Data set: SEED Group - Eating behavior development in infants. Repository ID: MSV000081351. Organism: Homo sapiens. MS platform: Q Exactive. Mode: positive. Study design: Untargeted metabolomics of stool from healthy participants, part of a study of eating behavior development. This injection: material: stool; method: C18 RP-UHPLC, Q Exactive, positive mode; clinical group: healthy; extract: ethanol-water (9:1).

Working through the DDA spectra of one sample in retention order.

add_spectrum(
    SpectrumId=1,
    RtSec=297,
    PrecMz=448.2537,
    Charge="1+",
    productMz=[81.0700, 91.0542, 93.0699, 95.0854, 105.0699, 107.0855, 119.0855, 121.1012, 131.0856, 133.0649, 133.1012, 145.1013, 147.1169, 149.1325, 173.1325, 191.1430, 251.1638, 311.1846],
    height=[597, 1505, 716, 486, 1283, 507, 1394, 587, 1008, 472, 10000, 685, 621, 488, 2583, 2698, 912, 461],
    ion=["C6H9+", "C7H7+", "C7H9+", "C7H11+", "C8H9+", "C8H11+", "C9H11+", "", "C10H11+", "C9H9O+", "", "C11H13+", "C11H15+", "C11H17+", "C13H17+", "C13H19O+", "C15H23O3+", "C17H27O5+"]
)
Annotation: C21H38NO9+; most likely C21H34O9 as [M+NH4]+. No structure assigned.

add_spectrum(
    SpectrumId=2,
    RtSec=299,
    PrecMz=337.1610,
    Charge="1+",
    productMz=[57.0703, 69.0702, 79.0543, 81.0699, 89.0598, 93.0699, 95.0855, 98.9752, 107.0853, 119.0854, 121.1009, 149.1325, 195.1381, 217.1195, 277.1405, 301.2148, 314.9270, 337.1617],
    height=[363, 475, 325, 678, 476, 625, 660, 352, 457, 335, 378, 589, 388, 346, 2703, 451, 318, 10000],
    ion=["C4H9+", "C5H9+", "C6H7+", "C6H9+", "C4H9O2+", "C7H9+", "C7H11+", "", "C8H11+", "C9H11+", "", "C11H17+", "C12H19O2+", "C12H18NaO2+", "C14H22NaO4+ (loss of C2H4O2)", "", "", "C16H26NaO6+ (precursor)"]
)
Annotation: C16H26NaO6+; most likely C16H26O6 as [M+Na]+. No structure assigned.

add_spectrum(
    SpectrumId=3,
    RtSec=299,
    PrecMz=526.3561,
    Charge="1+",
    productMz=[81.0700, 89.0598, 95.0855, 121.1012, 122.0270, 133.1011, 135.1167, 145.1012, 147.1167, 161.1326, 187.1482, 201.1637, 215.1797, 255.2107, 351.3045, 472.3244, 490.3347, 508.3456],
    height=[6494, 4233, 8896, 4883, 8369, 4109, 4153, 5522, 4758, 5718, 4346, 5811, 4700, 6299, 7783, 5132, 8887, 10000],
    ion=["C6H9+", "", "C7H11+", "", "C3H8NO2S+", "", "C10H15+", "C11H13+", "C11H15+", "C12H17+", "C14H19+", "C15H21+", "C16H23+", "C19H27+", "C26H39+", "C29H46NO2S+ (loss of 3 H2O)", "C29H48NO3S+ (loss of 2 H2O)", "C29H50NO4S+ (loss of H2O)"]
)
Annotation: C29H52NO5S+; most likely C29H51NO5S as [M+H]+. No structure assigned.

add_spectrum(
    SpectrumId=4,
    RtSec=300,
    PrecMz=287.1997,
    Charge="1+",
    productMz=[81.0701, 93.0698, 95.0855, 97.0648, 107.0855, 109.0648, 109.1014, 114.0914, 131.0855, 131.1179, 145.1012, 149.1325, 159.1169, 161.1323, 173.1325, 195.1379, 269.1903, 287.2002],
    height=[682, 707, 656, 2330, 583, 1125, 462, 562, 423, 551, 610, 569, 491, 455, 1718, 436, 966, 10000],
    ion=["C6H9+", "C7H9+", "C7H11+", "C6H9O+", "C8H11+", "C7H9O+", "C8H13+", "", "C10H11+", "", "C11H13+", "C11H17+", "C12H15+", "C12H17+", "C13H17+", "C12H19O2+ (loss of C7H8)", "C19H25O+ (loss of H2O)", "C19H27O2+ (precursor)"]
)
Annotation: C19H27O2+; most likely C19H26O2 as [M+H]+. No structure assigned. Likely class: Steroids and steroid derivatives.
Candidates for C19H26O2 [M+H]+, with the chance of each: CC12CCC3C(CCC4=CC(=O)CCC43C)C1=CCC2O: 0.45 | CC1CC2=CC(=O)CCC2C2CCC3(C)C(=O)CCC3C12: 0.05 | CC1CC2C(CCC3(C)C(=O)CCC23)C2CCC(=O)C=C12: 0.04 | other: 0.46

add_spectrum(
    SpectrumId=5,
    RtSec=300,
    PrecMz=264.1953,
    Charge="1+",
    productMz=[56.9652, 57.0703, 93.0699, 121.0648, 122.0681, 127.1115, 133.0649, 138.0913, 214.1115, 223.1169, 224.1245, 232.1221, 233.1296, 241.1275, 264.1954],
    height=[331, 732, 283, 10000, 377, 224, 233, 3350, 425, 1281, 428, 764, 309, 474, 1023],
    ion=["", "C4H9+", "C7H9+", "C8H9O+", "", "C8H15O+", "", "C8H12NO+", "", "", "", "", "", "", "C16H26NO2+ (precursor)"]
)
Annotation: C16H25NO2, [M+H]+, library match (level 2). SMILES CCCCCCCC(=O)NCCc1ccc(O)cc1

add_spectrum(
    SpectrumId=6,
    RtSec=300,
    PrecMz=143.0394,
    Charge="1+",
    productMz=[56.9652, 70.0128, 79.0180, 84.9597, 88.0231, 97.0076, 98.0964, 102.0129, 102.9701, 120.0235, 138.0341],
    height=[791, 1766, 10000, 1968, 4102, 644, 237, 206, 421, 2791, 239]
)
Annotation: Unknown.

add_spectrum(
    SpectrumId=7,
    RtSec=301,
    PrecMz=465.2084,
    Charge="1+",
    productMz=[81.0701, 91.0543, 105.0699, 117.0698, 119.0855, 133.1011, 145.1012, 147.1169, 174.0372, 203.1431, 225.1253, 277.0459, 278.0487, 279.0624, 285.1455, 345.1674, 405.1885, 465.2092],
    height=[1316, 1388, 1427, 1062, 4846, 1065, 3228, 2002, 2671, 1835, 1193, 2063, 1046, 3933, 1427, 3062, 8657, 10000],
    ion=["C6H9+", "C7H7+", "C8H9+", "C9H9+", "C9H11+", "", "C11H13+", "C11H15+", "", "C14H19O+", "C14H18NaO+", "", "", "", "C16H22NaO3+", "C18H26NaO5+", "C20H30NaO7+ (loss of C2H4O2)", "C22H34NaO9+ (precursor)"]
)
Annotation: C22H34NaO9+; most likely C22H34O9 as [M+Na]+. No structure assigned.

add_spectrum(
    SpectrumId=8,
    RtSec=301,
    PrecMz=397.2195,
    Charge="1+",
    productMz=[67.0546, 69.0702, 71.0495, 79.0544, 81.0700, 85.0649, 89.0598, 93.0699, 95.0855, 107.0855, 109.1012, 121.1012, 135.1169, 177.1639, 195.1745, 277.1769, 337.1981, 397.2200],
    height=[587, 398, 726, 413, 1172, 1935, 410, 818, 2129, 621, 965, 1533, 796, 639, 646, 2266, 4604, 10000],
    ion=["C5H7+", "C5H9+", "C4H7O+", "C6H7+", "C6H9+", "C5H9O+", "C4H9O2+", "C7H9+", "C7H11+", "C8H11+", "C8H13+", "", "C10H15+", "C13H21+", "C13H23O+", "C15H26NaO3+", "C17H30NaO5+ (loss of C2H4O2)", "C19H34NaO7+ (precursor)"]
)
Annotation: C19H34NaO7+; most likely C19H34O7 as [M+Na]+. No structure assigned.

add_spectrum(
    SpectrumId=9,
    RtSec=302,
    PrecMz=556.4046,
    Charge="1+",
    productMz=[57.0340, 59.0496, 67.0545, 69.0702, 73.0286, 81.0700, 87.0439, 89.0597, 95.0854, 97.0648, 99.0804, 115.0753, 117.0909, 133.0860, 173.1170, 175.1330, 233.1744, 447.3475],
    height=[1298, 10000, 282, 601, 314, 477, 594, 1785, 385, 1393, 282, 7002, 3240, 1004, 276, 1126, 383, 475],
    ion=["C3H5O+", "C3H7O+", "", "C5H9+", "", "C6H9+", "C4H7O2+", "C4H9O2+", "", "C6H9O+", "", "C6H11O2+", "C6H13O2+", "", "", "C9H19O3+", "", ""]
)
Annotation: C27H58NO10+; most likely C27H54O10 as [M+NH4]+. No structure assigned. Likely class: Organooxygen compounds.
Candidates for C27H54O10 [M+NH4]+, with the chance of each: CC(O)COC(C)COC(C)COC(C)COC(C)COC(C)COC(C)COC(C)COCC1CO1 (in silico): 0.11 | CC(CO)OCC(C)OCC(C)OCC(C)OCC(C)OCC(C)OCC(C)OCC(C)OCC1CO1 (in silico): 0.03 | other: 0.86

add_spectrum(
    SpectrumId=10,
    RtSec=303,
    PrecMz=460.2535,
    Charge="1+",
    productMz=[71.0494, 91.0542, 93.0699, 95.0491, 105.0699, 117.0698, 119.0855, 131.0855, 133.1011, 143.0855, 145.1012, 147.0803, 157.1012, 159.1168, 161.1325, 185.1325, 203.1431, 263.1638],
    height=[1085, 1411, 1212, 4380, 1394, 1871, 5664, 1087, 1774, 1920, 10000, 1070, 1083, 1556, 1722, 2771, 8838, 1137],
    ion=["C4H7O+", "C7H7+", "C7H9+", "C6H7O+", "C8H9+", "C9H9+", "C9H11+", "C10H11+", "", "C11H11+", "C11H13+", "C10H11O+", "C12H13+", "C12H15+", "C12H17+", "C14H17+", "C14H19O+", "C16H23O3+"]
)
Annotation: C22H38NO9+; most likely C22H34O9 as [M+NH4]+. No structure assigned.

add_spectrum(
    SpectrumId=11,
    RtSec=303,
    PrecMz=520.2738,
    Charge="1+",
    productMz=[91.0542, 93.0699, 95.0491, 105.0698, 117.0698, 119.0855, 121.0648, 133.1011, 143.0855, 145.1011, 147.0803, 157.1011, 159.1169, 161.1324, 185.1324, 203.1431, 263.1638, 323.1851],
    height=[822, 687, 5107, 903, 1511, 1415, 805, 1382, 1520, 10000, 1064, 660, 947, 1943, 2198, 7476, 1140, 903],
    ion=["C7H7+", "C7H9+", "C6H7O+", "C8H9+", "C9H9+", "C9H11+", "C8H9O+", "", "C11H11+", "C11H13+", "C10H11O+", "C12H13+", "C12H15+", "C12H17+", "C14H17+", "C14H19O+", "C16H23O3+", "C18H27O5+"]
)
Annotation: C24H42NO11+; most likely C24H38O11 as [M+NH4]+. No structure assigned.

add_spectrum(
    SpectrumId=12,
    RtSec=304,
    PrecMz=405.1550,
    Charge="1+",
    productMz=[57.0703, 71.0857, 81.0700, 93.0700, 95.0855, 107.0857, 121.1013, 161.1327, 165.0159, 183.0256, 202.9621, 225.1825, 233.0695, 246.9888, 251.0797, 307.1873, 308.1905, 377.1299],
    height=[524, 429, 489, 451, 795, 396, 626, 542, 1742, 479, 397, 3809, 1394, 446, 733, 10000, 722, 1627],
    ion=["C4H9+", "C5H11+", "C6H9+", "C7H9+", "C7H11+", "", "", "C12H17+", "", "", "", "C12H26NaO2+", "", "C6H8NaO7S+", "", "C16H28NaO4+ (loss of H2O4S)", "", ""]
)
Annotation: C16H30NaO8S+; most likely C16H30O8S as [M+Na]+. No structure assigned.
Candidates for C16H30O8S [M+Na]+, with the chance of each: 4-(2-decoxyethoxy)-4-oxo-3-sulfobutanoic acid, CCCCCCCCCCOCCOC(=O)C(CC(=O)O)S(=O)(=O)O: 0.16 | CCCCCCCCCCOCCOC(=O)CC(C(=O)O)S(=O)(=O)O (in silico): 0.07 | other: 0.77

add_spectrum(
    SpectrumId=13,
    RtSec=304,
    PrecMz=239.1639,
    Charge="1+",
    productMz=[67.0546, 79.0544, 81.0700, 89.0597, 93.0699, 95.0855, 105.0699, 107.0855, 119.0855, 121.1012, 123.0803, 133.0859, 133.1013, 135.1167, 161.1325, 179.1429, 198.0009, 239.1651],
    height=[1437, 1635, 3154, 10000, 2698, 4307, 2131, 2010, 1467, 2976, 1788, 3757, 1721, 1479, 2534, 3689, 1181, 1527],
    ion=["C5H7+", "C6H7+", "C6H9+", "", "C7H9+", "C7H11+", "C8H9+", "C8H11+", "C9H11+", "", "C8H11O+", "", "", "C10H15+", "C12H17+ (loss of C2H6O3)", "C12H19O+ (loss of C2H4O2)", "", "C14H23O3+ (precursor)"]
)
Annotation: C14H23O3+; most likely C14H22O3 as [M+H]+. No structure assigned.

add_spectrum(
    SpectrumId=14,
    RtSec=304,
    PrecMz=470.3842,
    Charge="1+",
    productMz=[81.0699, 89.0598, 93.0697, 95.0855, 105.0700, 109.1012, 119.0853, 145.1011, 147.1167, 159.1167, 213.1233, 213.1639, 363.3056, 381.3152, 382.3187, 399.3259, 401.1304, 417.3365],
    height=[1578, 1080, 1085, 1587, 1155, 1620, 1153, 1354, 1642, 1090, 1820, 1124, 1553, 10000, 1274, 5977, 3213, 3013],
    ion=["C6H9+", "", "C7H9+", "C7H11+", "C8H9+", "C8H13+", "C9H11+", "C11H13+", "C11H15+", "C12H15+", "", "C16H21+", "", "C27H41O+ (loss of H11NO4)", "", "C27H43O2+ (loss of H9NO3)", "", "C27H45O3+ (loss of 2 H2O + NH3)"]
)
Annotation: C27H52NO5+; most likely C27H48O5 as [M+NH4]+. No structure assigned.
Candidates for C27H48O5 [M+NH4]+, with the chance of each: 5beta-Bufol, CC(CCCC(C)(O)CO)C1CCC2C3C(O)CC4CC(O)CCC4(C)C3CC(O)C12C: 0.14 | 5b-Cholestane-3a,7a,12a,24,25-pentol, CC(CCC(O)C(C)(C)O)C1CCC2C3C(O)CC4CC(O)CCC4(C)C3CC(O)C12C: 0.08 | 5b-Cholestane-3a,7a,12a,23R,25-pentol, CC(CC(O)CC(C)(C)O)C1CCC2C3C(O)CC4CC(O)CCC4(C)C3CC(O)C12C: 0.05 | 5beta-cholestane-3alpha,7alpha,12alpha,24,26-pentol, CC(CO)C(O)CCC(C)C1CCC2C3C(O)CC4CC(O)CCC4(C)C3CC(O)C12C: 0.04 | other: 0.69

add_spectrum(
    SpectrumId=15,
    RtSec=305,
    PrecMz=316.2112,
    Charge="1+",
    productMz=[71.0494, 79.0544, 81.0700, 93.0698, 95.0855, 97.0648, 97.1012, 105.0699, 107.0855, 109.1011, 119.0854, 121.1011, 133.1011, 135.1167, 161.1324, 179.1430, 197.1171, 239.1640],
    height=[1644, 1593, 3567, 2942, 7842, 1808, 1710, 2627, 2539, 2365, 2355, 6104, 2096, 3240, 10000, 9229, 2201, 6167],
    ion=["C4H7O+", "C6H7+", "C6H9+", "C7H9+", "C7H11+", "C6H9O+", "C7H13+", "C8H9+", "C8H11+", "C8H13+", "C9H11+", "", "", "C10H15+", "C12H17+", "C12H19O+", "C11H17O3+", "C14H23O3+ (loss of C2H7NO2)"]
)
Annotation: C16H30NO5+; most likely C16H26O5 as [M+NH4]+. No structure assigned.

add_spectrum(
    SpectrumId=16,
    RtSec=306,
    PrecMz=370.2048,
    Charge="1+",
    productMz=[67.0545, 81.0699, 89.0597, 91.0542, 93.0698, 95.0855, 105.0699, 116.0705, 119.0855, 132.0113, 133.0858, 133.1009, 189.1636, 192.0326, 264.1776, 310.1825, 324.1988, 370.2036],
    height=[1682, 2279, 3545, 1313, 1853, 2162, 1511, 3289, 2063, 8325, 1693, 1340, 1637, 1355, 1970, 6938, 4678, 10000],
    ion=["C5H7+", "C6H9+", "", "C7H7+", "C7H9+", "C7H11+", "C8H9+", "C5H10NO2+", "C9H11+", "C4H6NO2S+", "", "", "C14H21+", "C6H10NO4S+", "C16H26NS+", "C17H28NO2S+ (loss of C2H4O2)", "C18H30NO2S+ (loss of CH2O2)", "C19H32NO4S+ (precursor)"]
)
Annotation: C19H32NO4S+; most likely C19H31NO4S as [M+H]+. No structure assigned.

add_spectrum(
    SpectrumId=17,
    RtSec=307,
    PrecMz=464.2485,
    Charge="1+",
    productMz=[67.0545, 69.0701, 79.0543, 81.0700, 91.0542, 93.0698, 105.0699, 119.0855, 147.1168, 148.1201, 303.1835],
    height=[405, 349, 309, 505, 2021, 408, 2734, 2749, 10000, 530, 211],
    ion=["C5H7+", "", "", "C6H9+", "C7H7+", "C7H9+", "C8H9+", "C9H11+", "C11H15+", "", ""]
)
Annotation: C21H38NO10+; most likely C21H34O10 as [M+NH4]+. No structure assigned.

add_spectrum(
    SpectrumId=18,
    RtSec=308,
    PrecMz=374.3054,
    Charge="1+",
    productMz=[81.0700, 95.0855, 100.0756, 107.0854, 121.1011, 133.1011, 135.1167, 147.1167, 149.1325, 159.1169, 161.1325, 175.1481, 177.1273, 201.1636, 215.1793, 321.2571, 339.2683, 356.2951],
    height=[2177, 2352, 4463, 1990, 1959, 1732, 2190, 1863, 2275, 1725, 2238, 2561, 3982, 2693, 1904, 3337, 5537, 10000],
    ion=["C6H9+", "C7H11+", "C5H10NO+", "C8H11+", "", "", "C10H15+", "C11H15+", "C11H17+", "C12H15+", "C12H17+", "C13H19+", "C12H17O+", "C15H21+", "C16H23+", "C24H33+ (loss of 2 H2O + NH3)", "C24H35O+ (loss of H2O + NH3)", "C24H38NO+ (loss of H2O)"]
)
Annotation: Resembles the [M+H-H2O]+ spectrum of ChenoDeoxyCholic acid (CC(CCC(=O)O)C1CCC2C3C(O)CC4CC(O)CCC4(C)C3CCC12C, m/z 375.2894); the precursor differs by +HN -O. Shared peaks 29, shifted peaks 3. Ion formula C24H40NO2+. Suggests O replaced by NH (such as acid to amide). Treat the relationship as a lead only.

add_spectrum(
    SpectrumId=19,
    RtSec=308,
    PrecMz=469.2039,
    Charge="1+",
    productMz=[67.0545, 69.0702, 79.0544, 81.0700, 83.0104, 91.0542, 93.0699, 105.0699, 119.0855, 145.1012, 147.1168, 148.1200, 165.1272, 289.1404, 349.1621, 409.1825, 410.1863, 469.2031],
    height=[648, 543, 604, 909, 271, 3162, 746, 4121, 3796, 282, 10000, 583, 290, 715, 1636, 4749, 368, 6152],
    ion=["C5H7+", "C5H9+", "C6H7+", "C6H9+", "", "C7H7+", "C7H9+", "C8H9+", "C9H11+", "", "C11H15+", "", "", "C15H22NaO4+", "C17H26NaO6+", "C19H30NaO8+ (loss of C2H4O2)", "", "C21H34NaO10+ (precursor)"]
)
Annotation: C21H34NaO10+; most likely C21H34O10 as [M+Na]+. No structure assigned.

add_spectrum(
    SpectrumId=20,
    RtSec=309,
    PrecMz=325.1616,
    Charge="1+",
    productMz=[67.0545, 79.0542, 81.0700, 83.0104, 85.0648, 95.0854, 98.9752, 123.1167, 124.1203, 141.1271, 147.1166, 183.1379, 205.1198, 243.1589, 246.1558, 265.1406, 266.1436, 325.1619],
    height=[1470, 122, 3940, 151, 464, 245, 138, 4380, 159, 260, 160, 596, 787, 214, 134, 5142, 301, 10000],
    ion=["C5H7+", "", "C6H9+", "", "C5H9O+", "C7H11+", "", "C9H15+", "", "C9H17O+", "", "C11H19O2+", "C11H18NaO2+", "C13H23O4+ (loss of C2H3NaO2)", "", "C13H22NaO4+ (loss of C2H4O2)", "", "C15H26NaO6+ (precursor)"]
)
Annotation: C15H26NaO6+; most likely C15H26O6 as [M+Na]+. No structure assigned.
Candidates for C15H26O6 [M+Na]+, with the chance of each: (3,6-diacetyloxy-2,4-dimethylheptyl) acetate, CC(=O)OCC(C)C(OC(C)=O)C(C)CC(C)OC(C)=O: 0.05 | [(3R,4S,6R)-4,6-diacetyloxy-7-methyloctan-3-yl] acetate, CCC(OC(C)=O)C(CC(OC(C)=O)C(C)C)OC(C)=O: 0.04 | CCCCCC(OC(C)=O)C(CCOC(C)=O)OC(C)=O (in silico): 0.03 | other: 0.88

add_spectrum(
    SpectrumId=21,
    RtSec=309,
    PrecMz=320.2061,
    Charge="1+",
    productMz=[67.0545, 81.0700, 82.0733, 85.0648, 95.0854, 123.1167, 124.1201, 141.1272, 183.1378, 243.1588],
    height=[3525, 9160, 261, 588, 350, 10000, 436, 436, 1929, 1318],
    ion=["C5H7+", "C6H9+", "", "C5H9O+", "", "C9H15+", "", "C9H17O+", "C11H19O2+", "C13H23O4+ (loss of C2H7NO2)"]
)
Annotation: Composition C15H30NO6+; not identified further.

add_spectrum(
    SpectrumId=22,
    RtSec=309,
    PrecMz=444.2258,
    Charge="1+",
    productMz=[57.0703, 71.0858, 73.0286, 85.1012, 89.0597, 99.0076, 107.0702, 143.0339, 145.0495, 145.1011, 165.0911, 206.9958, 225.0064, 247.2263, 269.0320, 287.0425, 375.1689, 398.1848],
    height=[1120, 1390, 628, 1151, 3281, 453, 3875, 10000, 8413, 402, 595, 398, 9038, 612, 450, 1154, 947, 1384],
    ion=["C4H9+", "C5H11+", "C3H5O2+", "C6H13+", "C4H9O2+", "C4H3O3+", "C4H11O3+", "C6H7O4+", "C6H9O4+", "C11H13+", "C10H13O2+", "", "C6H9O7S+", "C14H31O3+", "", "C8H15O9S+", "C14H31O9S+ (loss of C4H7N)", "C16H32NO8S+ (loss of C2H6O)"]
)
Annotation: C18H38NO9S+; most likely C18H34O9S as [M+NH4]+. No structure assigned.
Candidates for C18H34O9S [M+NH4]+, with the chance of each: CCCCCCCCCCOCCOCCOC(=O)CC(C(=O)O)S(=O)(=O)O (in silico): 0.08 | CCCCCCCCCCOCCOCCOC(=O)C(CC(=O)O)S(=O)(=O)O (in silico): 0.05 | other: 0.87

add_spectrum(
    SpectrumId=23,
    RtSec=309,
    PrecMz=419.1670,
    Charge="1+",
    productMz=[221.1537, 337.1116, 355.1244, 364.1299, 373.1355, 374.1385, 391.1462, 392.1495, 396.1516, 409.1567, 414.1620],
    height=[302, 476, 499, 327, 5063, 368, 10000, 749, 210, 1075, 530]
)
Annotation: No annotation.

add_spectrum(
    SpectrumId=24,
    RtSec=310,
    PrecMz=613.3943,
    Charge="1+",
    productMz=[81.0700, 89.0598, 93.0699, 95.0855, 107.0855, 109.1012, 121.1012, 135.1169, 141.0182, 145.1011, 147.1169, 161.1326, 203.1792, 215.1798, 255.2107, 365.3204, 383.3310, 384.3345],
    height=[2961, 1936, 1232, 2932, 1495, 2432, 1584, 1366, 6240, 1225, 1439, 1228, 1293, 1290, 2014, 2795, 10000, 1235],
    ion=["C6H9+", "C4H9O2+", "C7H9+", "C7H11+", "C8H11+", "C8H13+", "", "C10H15+", "C6H5O4+", "C11H13+", "C11H15+", "C12H17+", "C15H23+", "C16H23+", "C19H27+", "", "C27H43O+", ""]
)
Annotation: C33H57O10+; most likely C33H56O10 as [M+H]+. No structure assigned.

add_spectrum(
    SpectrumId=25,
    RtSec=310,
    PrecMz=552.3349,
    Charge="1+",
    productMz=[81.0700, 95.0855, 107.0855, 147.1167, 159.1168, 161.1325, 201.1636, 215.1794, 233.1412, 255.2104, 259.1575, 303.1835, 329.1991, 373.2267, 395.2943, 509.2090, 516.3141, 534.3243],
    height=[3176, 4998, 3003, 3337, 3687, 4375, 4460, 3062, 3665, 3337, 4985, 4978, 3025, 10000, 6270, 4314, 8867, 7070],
    ion=["C6H9+", "C7H11+", "C8H11+", "C11H15+", "C12H15+", "C12H17+", "C15H21+", "C16H23+", "C14H19NO2+•", "C19H27+", "C16H21NO2+•", "C18H25NO3+•", "C20H27NO3+•", "", "C27H39O2+", "", "C30H46NO4S+ (loss of 2 H2O)", "C30H48NO5S+ (loss of H2O)"]
)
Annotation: Tentative composition C30H50NO6S+.

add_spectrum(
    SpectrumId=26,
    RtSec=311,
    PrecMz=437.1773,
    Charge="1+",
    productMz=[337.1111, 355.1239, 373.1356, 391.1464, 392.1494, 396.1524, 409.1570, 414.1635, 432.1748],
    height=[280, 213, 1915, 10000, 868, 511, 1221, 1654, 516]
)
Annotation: Unknown.

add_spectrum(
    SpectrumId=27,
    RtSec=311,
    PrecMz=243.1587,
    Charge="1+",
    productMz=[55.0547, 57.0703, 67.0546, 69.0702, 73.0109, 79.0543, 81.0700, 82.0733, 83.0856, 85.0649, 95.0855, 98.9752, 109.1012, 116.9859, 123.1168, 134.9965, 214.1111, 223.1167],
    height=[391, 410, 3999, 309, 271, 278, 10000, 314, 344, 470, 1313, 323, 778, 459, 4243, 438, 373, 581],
    ion=["", "C4H9+", "C5H7+", "", "", "", "C6H9+", "", "", "C5H9O+", "C7H11+", "", "C8H13+", "", "C9H15+", "", "", ""]
)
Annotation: Composition C13H23O4+; not identified further.
Candidates for C13H22O4 [M+H]+, with the chance of each: O=C(CCCCCCCC1CO1)OCC1CO1 (in silico): 0.08 | other: 0.92

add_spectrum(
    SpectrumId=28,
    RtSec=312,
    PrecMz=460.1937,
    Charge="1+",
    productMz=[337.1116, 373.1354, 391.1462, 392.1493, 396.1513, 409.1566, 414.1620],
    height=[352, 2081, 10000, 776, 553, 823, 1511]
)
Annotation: Not annotated.

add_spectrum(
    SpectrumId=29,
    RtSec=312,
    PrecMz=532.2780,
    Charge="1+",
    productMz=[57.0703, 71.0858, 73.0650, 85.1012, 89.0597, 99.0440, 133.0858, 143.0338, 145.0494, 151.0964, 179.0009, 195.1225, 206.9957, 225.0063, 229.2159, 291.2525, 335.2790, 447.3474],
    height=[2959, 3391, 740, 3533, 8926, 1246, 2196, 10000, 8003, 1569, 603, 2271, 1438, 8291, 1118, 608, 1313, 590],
    ion=["C4H9+", "C5H11+", "C4H9O+", "C6H13+", "C4H9O2+", "C5H7O2+", "", "C6H7O4+", "C6H9O4+", "C6H15O4+", "C5H7O5S+", "C8H19O5+", "C6H7O6S+", "C6H9O7S+", "C14H29O2+", "C16H35O4+", "C18H39O5+", ""]
)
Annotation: C22H46NO11S+; most likely C22H42O11S as [M+NH4]+. No structure assigned.
